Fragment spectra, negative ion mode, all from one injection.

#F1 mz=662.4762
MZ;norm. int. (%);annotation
78.959;21;O3P-
140.012;6;C2H7NO4P-
227.202;100;C14H27O2-
255.233;40;C16H31O2-
Likely formula C35H70NO8P ([M-H]-, ion C35H69NO8P-). Likely class: Glycerophospholipids. (p = 0.99). Retention time: 148 s. Energy setting: 77.

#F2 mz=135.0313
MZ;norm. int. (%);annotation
65.015;13;C3HN2- (C2H2N2O lost)
66.010;5;
92.026;53;C4H2N3- (HNCO lost)
99.926;8;
135.031;100;C5H3N4O- (precursor)
Composition C5H3N4O-; not identified further. Likely class: Imidazopyrimidines. (p = 1.00). Retention time: 148 s. Energy setting: 77.

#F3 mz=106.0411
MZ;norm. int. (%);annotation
41.015;44;
64.019;5;C4H2N- (CH2N2 lost)
65.015;7;C3HN2- (C2H3N lost)
97.054;2;
106.041;100;C5H4N3- (precursor)
Likely formula C5H5N3 ([M-H]-, ion C5H4N3-). (p = 0.90). Retention time: 146 s. Energy setting: 77.
Candidates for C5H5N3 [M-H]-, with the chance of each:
- 5-ethynyl-1H-imidazol-2-amine, C#Cc1cnc(N)[nH]1 (0.11)
- CC(CC#N)=NC#N (in silico) (0.04)
- something else (0.85)

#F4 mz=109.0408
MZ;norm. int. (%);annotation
40.019;22;C2H2N- (C3H3NO lost)
55.022;17;
67.030;100;C3H3N2- (C2H2O lost)
82.030;24;C4H4NO- (HCN lost)
109.041;86;C5H5N2O- (precursor)
Likely formula C5H6N2O ([M-H]-, ion C5H5N2O-). (p = 0.99). Retention time: 149 s. Energy setting: 77.
Candidates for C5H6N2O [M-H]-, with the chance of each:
- N-(1-cyanoethenyl)acetamide, C=C(C#N)NC(C)=O (0.09)
- N-[(Z)-2-cyanoethenyl]acetamide, CC(=O)NC=CC#N (0.08)
- something else (0.83)

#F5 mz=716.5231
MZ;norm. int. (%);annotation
78.959;15;O3P-
140.012;5;C2H7NO4P-
253.216;6;
255.233;39;C16H31O2-
281.249;100;C18H33O2-
Level 3: PE 16:0_18:1 | C39H76NO8P | [M-H]-. Retention time: 149 s. Energy setting: 77.

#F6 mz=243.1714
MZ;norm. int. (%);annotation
98.887;25;
130.088;54;C6H12NO2-
199.182;54;C11H23N2O- (CO2 lost)
243.173;100;C12H23N2O3- (precursor)
Likely formula C12H24N2O3 ([M-H]-, ion C12H23N2O3-). Likely class: Carboxylic acids and derivatives. (p = 0.93). Retention time: 145 s. Energy setting: 77.
Candidates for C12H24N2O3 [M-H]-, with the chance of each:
- H-Leu-Ile-OH, CCC(C)C(NC(=O)C(N)CC(C)C)C(=O)O (0.29)
- Leucylleucine, CC(C)CC(N)C(=O)NC(CC(C)C)C(=O)O (0.12)
- H-Ile-Leu-OH, CCC(C)C(N)C(=O)NC(CC(C)C)C(=O)O (0.04)
- CCCNC(C)C(=O)NC(C(=O)O)C(C)CC (in silico) (0.03)
- something else (0.52)

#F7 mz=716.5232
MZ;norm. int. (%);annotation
78.959;12;O3P-
140.012;5;C2H7NO4P-
253.218;5;C16H29O2-
255.233;39;C16H31O2-
281.248;100;C18H33O2-
Lipid: PE 16:0_18:1 (C39H76NO8P, [M-H]-). Retention time: 146 s. Energy setting: 77.

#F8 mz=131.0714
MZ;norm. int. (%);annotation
64.007;30;
65.015;14;
85.066;100;C5H9O- (CH2O2 lost)
90.010;29;
131.071;80;C6H11O3- (precursor)
Composition C6H11O3-; not identified further. (p = 1.00). Retention time: 150 s. Energy setting: 77.

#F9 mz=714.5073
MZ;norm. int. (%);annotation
78.959;17;O3P-
140.012;5;C2H7NO4P-
253.217;100;C16H29O2-
281.248;41;C18H33O2-
Level 3: PE 16:1_18:1 | C39H74NO8P | [M-H]-. Retention time: 146 s. Energy setting: 77.

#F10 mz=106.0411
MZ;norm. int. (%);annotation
41.015;58;
64.019;10;C4H2N- (CH2N2 lost)
65.015;13;C3HN2- (C2H3N lost)
106.041;100;C5H4N3- (precursor)
Likely formula C5H5N3 ([M-H]-, ion C5H4N3-). (p = 0.90). Retention time: 150 s. Energy setting: 77.
Candidates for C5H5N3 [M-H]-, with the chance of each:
- 5-ethynyl-1H-imidazol-2-amine, C#Cc1cnc(N)[nH]1 (0.11)
- CC(CC#N)=NC#N (in silico) (0.04)
- something else (0.85)

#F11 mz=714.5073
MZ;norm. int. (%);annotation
78.959;20;O3P-
140.012;7;C2H7NO4P-
253.217;100;C16H29O2-
281.248;49;C18H33O2-
phosphatidylethanolamine; PE 16:1_18:1; C39H74NO8P; [M-H]-. Retention time: 150 s. Energy setting: 77.

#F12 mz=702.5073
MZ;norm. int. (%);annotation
78.959;17;O3P-
140.012;7;C2H7NO4P-
253.217;6;C16H29O2-
255.233;42;C16H31O2-
267.233;100;C17H31O2-
phosphatidylethanolamine; PE 16:0_17:1; C38H74NO8P; [M-H]-. Retention time: 146 s. Energy setting: 77.

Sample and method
Organism: Escherichia coli
Acquired on: Thermo Orbitrap Exploris 240
Time: 2 h
Strain: clinical isolate
Dose: 4x MIC
Material: bacterial cell pellet
Data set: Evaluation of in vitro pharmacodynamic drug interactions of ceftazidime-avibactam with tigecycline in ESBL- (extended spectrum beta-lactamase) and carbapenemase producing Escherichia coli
